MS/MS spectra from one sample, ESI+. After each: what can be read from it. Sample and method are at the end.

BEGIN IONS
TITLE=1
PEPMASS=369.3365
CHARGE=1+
55.0551 15 C4H7+
57.0707 28 C4H9+
67.0552 24 C5H7+
69.0707 46 C5H9+
71.0864 15 C5H11+
81.0706 72 C6H9+
83.0862 64 C6H11+
95.0861 100 C7H11+
97.1018 65 C7H13+
109.1017 64 C8H13+
111.1174 37 C8H15+
123.1172 26
137.1330 12 C10H17+
333.3151 24
END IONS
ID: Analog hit: FA 22:1 | [M+H]+ | delta +30.0106 | +CH2O. Formula C23H44O3, [M+H]+. tR 8.6 min.

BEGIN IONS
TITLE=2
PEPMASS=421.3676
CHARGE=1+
57.0708 35 C4H9+
67.0550 56 C5H7+
69.0707 63 C5H9+
81.0706 94 C6H9+
83.0862 55 C6H11+
93.0705 60 C7H9+
95.0861 100 C7H11+
97.1018 69 C7H13+
107.0860 54 C8H11+
109.1016 58 C8H13+
111.1174 29 C8H15+
121.1016 87
135.1171 54 C10H15+
403.3575 85 C27H47O2+ loss of H2O
END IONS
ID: Composition C27H49O3+; not identified further. tR 8.4 min.

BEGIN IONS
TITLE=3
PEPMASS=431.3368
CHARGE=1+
57.0708 36 C4H9+
69.0343 100 C4H5O+
71.0862 31 C5H11+
81.0342 46 C5H5O+
81.0705 28 C6H9+
83.0499 40 C5H7O+
85.0292 25 C4H5O2+
85.1020 20 C6H13+
95.0862 31 C7H11+
97.1019 19 C7H13+
111.0446 32 C6H7O2+
129.0549 87 C6H9O3+
147.0655 21 C6H11O4+
413.3278 23 C24H45O5+ loss of H2O
END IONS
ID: Composition C24H47O6+; not identified further. tR 8.0 min.
Chance of each structure: Sorbitan stearate, CCCCCCCCCCCCCCCCCC(=O)OCC(O)C1OCC(O)C1O as [M+H]+ (0.28); CCCCCCCCCCCCCCCCCC(=O)OC(CO)C(O)C(O)C(O)CO as [M+H-H2O]+ (0.19); [(2S,3R,4R,5R)-2,3,4,5,6-pentahydroxyhexyl] octadecanoate, CCCCCCCCCCCCCCCCCC(=O)OCC(O)C(O)C(O)C(O)CO as [M+H-H2O]+ (0.16); CCCCCCCCCCCCCCCCCC(=O)OC(CO)C1OCC(O)C1O as [M+H]+ (0.06); CCCCCCCCCCCCCCCCCC(=O)OC1COC(C(O)CO)C1O as [M+H]+ (0.04); not listed (0.27)

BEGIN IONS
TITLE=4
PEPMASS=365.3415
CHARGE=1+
55.0551 23 C4H7+
57.0707 22 C4H9+
67.0550 30 C5H7+
69.0706 53 C5H9+
71.0863 16 C5H11+
81.0706 71 C6H9+
83.0862 65 C6H11+
95.0861 100 C7H11+
97.1017 57 C7H13+
109.1016 63 C8H13+
111.1172 26 C8H15+
123.1171 26
137.1326 12 C10H17+
347.3311 14
END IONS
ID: Composition C24H45O2+; not identified further. tR 8.8 min.

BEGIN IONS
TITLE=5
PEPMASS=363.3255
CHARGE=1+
67.0551 53 C5H7+
69.0707 33 C5H9+
81.0706 88 C6H9+
83.0863 37 C6H11+
93.0705 19 C7H9+
95.0861 100 C7H11+
97.1018 31 C7H13+
107.0862 17 C8H11+
109.1017 57 C8H13+
121.1016 46
123.1171 19
135.1171 39 C10H15+
345.3153 30
363.3263 91 C24H43O2+ precursor
END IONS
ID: Composition C24H43O2+; not identified further. tR 8.5 min.

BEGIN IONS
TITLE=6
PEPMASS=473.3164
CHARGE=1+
57.0708 8 C4H9+
59.9910 2
116.0532 4
172.1156 5
249.0677 21 C13H14O3P+
305.1303 43
361.1930 100 C21H30O3P+
417.2560 32 C25H38O3P+ loss of C4H8
473.3143 5 C29H46O3P+ precursor
END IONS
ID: Ion C29H46O3P+, likely [M+H]+ of C29H45O3P; structure open. Class: Benzene and substituted derivatives. tR 9.1 min.
Chance of each structure for C29H45O3P [M+H]+: CC(C)(C)c1ccc(OP(C)(=O)Oc2ccc(C(C)(C)C)cc2C(C)(C)C)c(C(C)(C)C)c1 (0.25); bis(2,4-ditert-butylphenyl) methyl phosphite, COP(Oc1ccc(C(C)(C)C)cc1C(C)(C)C)Oc1ccc(C(C)(C)C)cc1C(C)(C)C (0.14); Cc1cc(C(C)(C)C)c(OP(O)Oc2ccc(C(C)(C)C)cc2C(C)(C)C)c(C(C)(C)C)c1 (0.11); not listed (0.50)

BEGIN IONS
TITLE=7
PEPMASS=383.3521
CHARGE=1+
55.0551 19 C4H7+
57.0707 21 C4H9+
67.0552 26 C5H7+
69.0706 40 C5H9+
71.0863 22 C5H11+
81.0706 65 C6H9+
83.0862 75 C6H11+
95.0861 100 C7H11+
97.1018 79 C7H13+
109.1017 62 C8H13+
111.1172 33 C8H15+
123.1172 33
329.3202 14
347.3299 24
END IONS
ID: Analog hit: FA 22:1 | [M+H]+ | delta +44.0262 | +C2H4O. Likely C24H46O3, observed as [M+H]+. Treat the relationship as a lead only. tR 8.9 min.

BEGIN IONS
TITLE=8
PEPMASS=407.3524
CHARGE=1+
57.0344 19 C3H5O+
57.0707 13 C4H9+
67.0550 21 C5H7+
69.0707 21 C5H9+
81.0706 62 C6H9+
83.0862 34 C6H11+
95.0861 89 C7H11+
97.1020 19 C7H13+
109.1017 55 C8H13+
121.1014 15
123.1171 22
379.3575 52
389.3421 15 C26H45O2+ loss of H2O
407.3528 100 C26H47O3+ precursor
END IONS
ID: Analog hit: MG 18:1 | [M+H-H2O]+ | delta +68.0626 | +C5H8. That gives C26H47O3+. The scaffold is a hypothesis. tR 8.5 min.

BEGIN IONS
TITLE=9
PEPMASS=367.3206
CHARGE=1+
57.0707 60 C4H9+
67.0550 47 C5H7+
69.0706 56 C5H9+
71.0863 54 C5H11+
81.0706 89 C6H9+
83.0862 61 C6H11+
85.1018 31 C6H13+
95.0861 100 C7H11+
97.1017 46 C7H13+
107.0860 28 C8H11+
109.1016 54 C8H13+
121.1015 49
135.1170 45 C10H15+
149.1326 28 C11H17+
END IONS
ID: Lipid MG 20:1 (C23H44O4, [M+H-H2O]+); chains and positions are not fixed. tR 8.2 min.

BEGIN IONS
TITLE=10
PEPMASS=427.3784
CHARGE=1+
57.0708 59 C4H9+
67.0551 43 C5H7+
69.0706 43 C5H9+
71.0863 55 C5H11+
81.0706 89 C6H9+
83.0863 56 C6H11+
85.1018 39 C6H13+
95.0861 100 C7H11+
97.1017 51 C7H13+
109.1017 64 C8H13+
121.1015 41
123.1172 34
135.1170 42 C10H15+
391.3571 82
END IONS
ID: Ion C26H51O4+, likely [M+H]+ of C26H50O4; structure open. Class: Fatty Acyls. tR 9.0 min.
Chance of each structure for C26H50O4 [M+H]+: Hexacosanedioate, O=C(O)CCCCCCCCCCCCCCCCCCCCCCCCC(=O)O (0.46); not listed (0.54)

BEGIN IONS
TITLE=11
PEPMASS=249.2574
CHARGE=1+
55.0551 10 C4H7+
57.0707 5 C4H9+
67.0550 50 C5H7+
69.0707 16 C5H9+
71.0864 3
81.0706 73 C6H9+
83.0862 14 C6H11+
95.0861 100 C7H11+
97.1017 17 C7H13+
109.1016 52 C8H13+
111.1173 4 C8H15+
123.1171 19
137.1327 8 C10H17+
249.2577 16 C18H33+ precursor
END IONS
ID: Composition C18H33+; not identified further. tR 8.4 min.

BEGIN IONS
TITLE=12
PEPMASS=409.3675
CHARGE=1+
57.0707 55 C4H9+
67.0550 42 C5H7+
69.0707 52 C5H9+
71.0863 54 C5H11+
81.0706 86 C6H9+
83.0862 55 C6H11+
85.1018 33 C6H13+
95.0861 100 C7H11+
97.1018 50 C7H13+
109.1017 53 C8H13+
121.1016 50
123.1171 28
135.1171 41 C10H15+
391.3576 31 C26H47O2+ loss of H2O
END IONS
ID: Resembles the [M+H]+ spectrum of FA 22:1 (m/z 339.3258); the precursor differs by +C4H6O. Formula C26H48O3, [M+H]+. tR 9.0 min.

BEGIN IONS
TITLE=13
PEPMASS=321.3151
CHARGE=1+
55.0551 30 C4H7+
57.0708 28 C4H9+
67.0551 27 C5H7+
69.0707 74 C5H9+
81.0706 52 C6H9+
83.0862 73 C6H11+
95.0861 64 C7H11+
97.1018 63 C7H13+
109.1017 39 C8H13+
111.1173 29 C8H15+
121.1015 21
135.1171 22 C10H15+
303.3048 27
321.3155 100 C22H41O+ precursor
END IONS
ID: Composition C22H41O+; not identified further. May be an in-source fragment. tR 9.0 min.

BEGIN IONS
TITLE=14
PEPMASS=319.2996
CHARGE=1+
67.0550 43 C5H7+
69.0707 12 C5H9+
81.0706 77 C6H9+
83.0862 12 C6H11+
93.0705 8 C7H9+
95.0861 83 C7H11+
97.1017 10 C7H13+
109.1017 54 C8H13+
121.1015 15
123.1172 29
135.1171 11 C10H15+
137.1327 16 C10H17+
301.2895 17 C22H37+ loss of H2O
319.2998 100 C22H39O+ precursor
END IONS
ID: Composition C22H39O+; not identified further. Class: Fatty Acyls. tR 8.6 min.

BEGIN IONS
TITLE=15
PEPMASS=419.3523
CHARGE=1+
67.0551 31 C5H7+
69.0706 23 C5H9+
81.0706 53 C6H9+
83.0498 21
83.0861 25 C6H11+
93.0705 30 C7H9+
95.0861 66 C7H11+
97.1017 21 C7H13+
107.0860 19 C8H11+
109.1016 38 C8H13+
111.0445 100 C6H7O2+
121.1016 24
135.1170 19 C10H15+
419.3513 46 C27H47O3+ precursor
END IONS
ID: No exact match. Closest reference: Cholestan-3-One, CC(C)CCCC(C)C1CCC2C3CCC4CC(=O)CCC4(C)C3CCC12C ([M+H]+ 387.3621), shifted by +31.9898 (+O2). Formula C27H46O3, [M+H]+. Treat the relationship as a lead only. tR 8.4 min.

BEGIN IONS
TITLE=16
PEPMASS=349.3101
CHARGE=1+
67.0551 52 C5H7+
69.0707 25 C5H9+
81.0706 87 C6H9+
83.0863 35 C6H11+
93.0704 22 C7H9+
95.0862 100 C7H11+
97.1018 25 C7H13+
107.0860 19 C8H11+
109.1017 50 C8H13+
121.1015 45
123.1170 19
135.1171 37 C10H15+
331.3000 27 C23H39O+ loss of H2O
349.3108 77 C23H41O2+ precursor
END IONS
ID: Composition C23H41O2+; not identified further. tR 8.2 min.

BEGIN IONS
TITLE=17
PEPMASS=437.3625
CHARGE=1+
67.0550 12 C5H7+
81.0705 17 C6H9+
83.0863 13 C6H11+
95.0861 20 C7H11+
97.1018 10 C7H13+
109.1018 12 C8H13+
121.1017 13
125.0599 19 C7H9O2+
332.1808 28
350.1909 18
391.3578 12 C26H47O2+ loss of CH2O2
401.3395 14
419.3525 100 C27H47O3+ loss of H2O
437.3621 31 C27H49O4+ precursor
END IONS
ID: Tentative composition C27H49O4+. tR 8.2 min.

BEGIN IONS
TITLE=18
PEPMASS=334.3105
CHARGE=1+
67.0550 56 C5H7+
81.0706 90 C6H9+
83.0862 18 C6H11+
93.0705 18 C7H9+
95.0861 100 C7H11+
107.0861 20 C8H11+
109.1016 74 C8H13+
121.1015 28
123.1171 44
135.1171 30 C10H15+
137.1326 18 C10H17+
149.1326 23 C11H17+
317.2841 95 C22H37O+ loss of NH3
334.3106 64 C22H40NO+ precursor
END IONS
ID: Composition C22H40NO+; not identified further. Class: Fatty Acyls. tR 8.2 min.

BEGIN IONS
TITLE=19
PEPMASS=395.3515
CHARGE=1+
57.0707 60 C4H9+
67.0550 47 C5H7+
69.0707 49 C5H9+
71.0863 52 C5H11+
81.0706 91 C6H9+
83.0862 56 C6H11+
85.1019 30 C6H13+
95.0861 100 C7H11+
97.1017 49 C7H13+
109.1016 55 C8H13+
121.1015 42
135.1170 41 C10H15+
149.1326 28 C11H17+
377.3418 26 C25H45O2+ loss of H2O
END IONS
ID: Composition C25H47O3+; not identified further. Class: Fatty Acyls. tR 8.7 min.

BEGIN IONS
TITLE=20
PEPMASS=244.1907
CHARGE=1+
55.0550 29 C4H7+
67.0549 17 C5H7+
69.0706 32 C5H9+
81.0706 67 C6H9+
83.0863 71 C6H11+
93.0705 18 C7H9+
95.0863 37 C7H11+
97.1018 61 C7H13+
107.0859 41 C8H11+
111.0812 20 C7H11O+
121.1015 32
163.1482 100 C12H19+ loss of CH7NO3
181.1592 85 C12H21O+ loss of CH5NO2
202.1091 18
END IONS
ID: Composition C13H26NO3+; not identified further. tR 8.3 min.

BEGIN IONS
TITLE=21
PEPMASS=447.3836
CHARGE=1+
67.0551 40 C5H7+
69.0707 29 C5H9+
81.0706 58 C6H9+
83.0499 27 C5H7O+
83.0862 29 C6H11+
93.0705 29 C7H9+
95.0861 68 C7H11+
97.1018 21 C7H13+
107.0860 18 C8H11+
109.1016 40 C8H13+
111.0445 100 C6H7O2+
121.1016 33
135.1170 20 C10H15+
447.3849 47 C29H51O3+ precursor
END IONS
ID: Composition C29H51O3+; not identified further. tR 8.9 min.

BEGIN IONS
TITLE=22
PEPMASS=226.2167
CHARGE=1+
55.0551 27 C4H7+
57.0708 34 C4H9+
69.0707 98 C5H9+
81.0706 33 C6H9+
83.0862 56 C6H11+
95.0861 39 C7H11+
97.1018 50 C7H13+
109.1016 33 C8H13+
111.1173 35 C8H15+
121.1015 31
135.1171 39
191.1798 60 C14H23+ loss of H2O + NH3
209.1903 41 C14H25O+ loss of NH3
226.2168 100 C14H28NO+ precursor
END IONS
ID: Level 3: related to FA 18:1 amide, with -C4H8 (-56.0626 Da). Likely C14H27NO, observed as [M+H]+. Likely change: C4H8 fewer (shorter chain). tR 9.1 min.

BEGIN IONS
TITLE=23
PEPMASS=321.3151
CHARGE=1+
55.0550 25 C4H7+
57.0707 23 C4H9+
69.0707 41 C5H9+
81.0706 55 C6H9+
83.0861 41 C6H11+
95.0860 56 C7H11+
97.1017 39 C7H13+
109.1018 30 C8H13+
111.1172 16 C8H15+
121.1016 19
123.1174 19
135.1171 21 C10H15+
303.3052 36 C22H39+ loss of H2O
321.3152 100 C22H41O+ precursor
END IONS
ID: Composition C22H41O+; not identified further. tR 8.3 min.

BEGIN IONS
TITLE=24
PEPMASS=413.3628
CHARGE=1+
57.0708 52 C4H9+
69.0707 37 C5H9+
71.0863 55 C5H11+
81.0706 86 C6H9+
83.0862 49 C6H11+
85.1018 39 C6H13+
95.0861 100 C7H11+
97.1017 53 C7H13+
109.1017 64 C8H13+
121.1016 40
123.1171 36
135.1171 46 C10H15+
377.3417 83
413.3628 56 C25H49O4+ precursor
END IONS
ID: Ion C25H49O4+, likely [M+H]+ of C25H48O4; structure open. tR 8.7 min.
Chance of each structure for C25H48O4 [M+H]+: Pentacosanedioic acid, O=C(O)CCCCCCCCCCCCCCCCCCCCCCCC(=O)O (0.44); 2,2,4-tri(propan-2-yl)hexadecanedioic acid, CC(C)C(CCCCCCCCCCCC(=O)O)CC(C(=O)O)(C(C)C)C(C)C (0.03); not listed (0.53)

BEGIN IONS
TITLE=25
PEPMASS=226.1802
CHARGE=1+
67.0550 38
81.0706 100 C6H9+
83.0862 36 C6H11+
93.0705 41 C7H9+
95.0861 89 C7H11+
107.0860 65 C8H11+
121.1016 34
131.0858 40 C10H11+ loss of C3H13NO2
149.1327 26 C11H17+ loss of C2H7NO2
163.1483 40 C12H19+ loss of CH5NO2
173.1327 94 C13H17+ loss of 2 H2O + NH3
180.1748 36 C12H22N+ loss of CH2O2
209.1538 33 C13H21O2+ loss of NH3
226.1804 95 C13H24NO2+ precursor
END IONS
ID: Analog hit: Brassylic acid | O=C(O)CCCCCCCCCCCC(=O)O | [M+H-H2O]+ | delta -0.9840 | +HN -O. That gives C13H24NO2+. Suggests O replaced by NH (such as acid to amide). Treat the relationship as a lead only. tR 8.2 min.

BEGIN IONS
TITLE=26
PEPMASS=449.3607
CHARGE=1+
67.0550 10 C5H7+
69.0706 13 C5H9+
81.0706 19 C6H9+
83.0861 16 C6H11+
93.0705 14 C7H9+
95.0862 22 C7H11+
97.1018 17 C7H13+
107.0858 11 C8H11+
109.1017 10 C8H13+
121.1017 18
135.1169 12 C10H15+
413.3773 9
431.3905 19
449.3600 100 C26H50NaO4+ precursor
END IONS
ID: Ion C26H50NaO4+, likely [M+Na]+ of C26H50O4; structure open. tR 9.0 min.

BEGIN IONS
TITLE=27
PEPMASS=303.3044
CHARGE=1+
67.0550 18 C5H7+
69.0707 11 C5H9+
81.0706 34 C6H9+
83.0862 10 C6H11+
93.0704 21 C7H9+
95.0861 36 C7H11+
107.0860 21 C8H11+
109.1016 24 C8H13+
121.1015 38
123.1171 12
135.1170 45 C10H15+
149.1327 29 C11H17+
163.1483 15 C12H19+
303.3048 100 C22H39+ precursor
END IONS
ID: Composition C22H39+; not identified further. tR 9.1 min.
Chance of each structure for C22H40O [M+H-H2O]+: 2-ethyl-3-[(2Z,5Z)-octadeca-2,5-dienyl]oxirane, CCCCCCCCCCCCC=CCC=CCC1OC1CC (0.05); CCC=CCC=CCC=CC(O)CCCCCCCCCCC (in silico) (0.03); 2-dodecyl-3-[(2Z,5Z)-octa-2,5-dienyl]oxirane, CCC=CCC=CCC1OC1CCCCCCCCCCCC (0.03); not listed (0.89)

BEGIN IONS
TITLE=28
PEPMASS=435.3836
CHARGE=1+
55.0551 16 C4H7+
57.0343 21 C3H5O+
67.0551 31 C5H7+
69.0706 29 C5H9+
81.0706 66 C6H9+
83.0862 33 C6H11+
95.0862 87 C7H11+
97.1018 41 C7H13+
109.1016 65 C8H13+
121.1014 14
123.1173 29
389.3778 13
407.3896 46 C27H51O2+ loss of CO
435.3849 100 C28H51O3+ precursor
END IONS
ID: Composition C28H51O3+; not identified further. tR 9.0 min.

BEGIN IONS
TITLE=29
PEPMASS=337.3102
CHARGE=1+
55.0551 26 C4H7+
57.0708 21 C4H9+
67.0551 35 C5H7+
69.0707 56 C5H9+
71.0864 12 C5H11+
81.0706 80 C6H9+
83.0862 67 C6H11+
95.0861 100 C7H11+
97.1018 55 C7H13+
109.1017 67 C8H13+
111.1172 26 C8H15+
123.1172 33
319.2993 18
337.3101 14 C22H41O2+ precursor
END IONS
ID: Composition C22H41O2+; not identified further. tR 8.3 min.

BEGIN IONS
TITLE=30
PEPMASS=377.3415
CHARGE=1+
67.0550 49 C5H7+
69.0706 21 C5H9+
81.0706 95 C6H9+
83.0862 38 C6H11+
93.0704 20 C7H9+
95.0861 87 C7H11+
97.1017 36 C7H13+
107.0860 22 C8H11+
109.1017 47 C8H13+
121.1015 49
123.1170 25
135.1171 40 C10H15+
359.3313 38 C25H43O+ loss of H2O
377.3424 100 C25H45O2+ precursor
END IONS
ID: Composition C25H45O2+; not identified further. Possibly an in-source product of scan 24. tR 8.7 min.

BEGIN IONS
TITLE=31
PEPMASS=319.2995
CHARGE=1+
67.0551 29 C5H7+
69.0706 14 C5H9+
81.0706 76 C6H9+
83.0862 15 C6H11+
93.0705 12 C7H9+
95.0861 89 C7H11+
97.1016 17 C7H13+
109.1016 59 C8H13+
121.1015 15
123.1173 29
135.1172 13 C10H15+
137.1327 9 C10H17+
301.2895 35 C22H37+ loss of H2O
319.2997 100 C22H39O+ precursor
END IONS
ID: Composition C22H39O+; not identified further. Class: Fatty Acyls. tR 8.3 min.

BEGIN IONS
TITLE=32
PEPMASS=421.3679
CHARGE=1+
57.0343 23 C3H5O+
67.0551 29 C5H7+
69.0706 26 C5H9+
81.0706 60 C6H9+
83.0863 29 C6H11+
95.0861 84 C7H11+
97.1017 16 C7H13+
109.1017 63 C8H13+
123.1171 27
137.1328 16 C10H17+
357.2078 24
393.3729 48
403.3556 17
421.3694 100 C27H49O3+ precursor
END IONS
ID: Composition C27H49O3+; not identified further. tR 8.8 min.

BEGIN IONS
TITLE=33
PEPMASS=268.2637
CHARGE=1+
57.0707 30 C4H9+
69.0707 48 C5H9+
71.0862 20 C5H11+
81.0706 27 C6H9+
83.0863 44 C6H11+
95.0861 29 C7H11+
97.1017 48 C7H13+
111.1173 20 C8H15+
121.1018 21
135.1172 21 C10H15+
149.1327 20
233.2265 41 C17H29+ loss of H2O + NH3
251.2374 26 C17H31O+ loss of NH3
268.2637 100 C17H34NO+ precursor
END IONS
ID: Composition C17H34NO+; not identified further. tR 9.1 min.

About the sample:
Sample origin: Homo sapiens
MS platform: Q Exactive
Study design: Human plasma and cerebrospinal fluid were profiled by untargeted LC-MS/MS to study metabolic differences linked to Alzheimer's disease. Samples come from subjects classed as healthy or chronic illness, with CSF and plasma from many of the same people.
Extract: methanol-water (4:1)
Material: cerebrospinal fluid
Method: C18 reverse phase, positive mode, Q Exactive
Clinical group: healthy
Title: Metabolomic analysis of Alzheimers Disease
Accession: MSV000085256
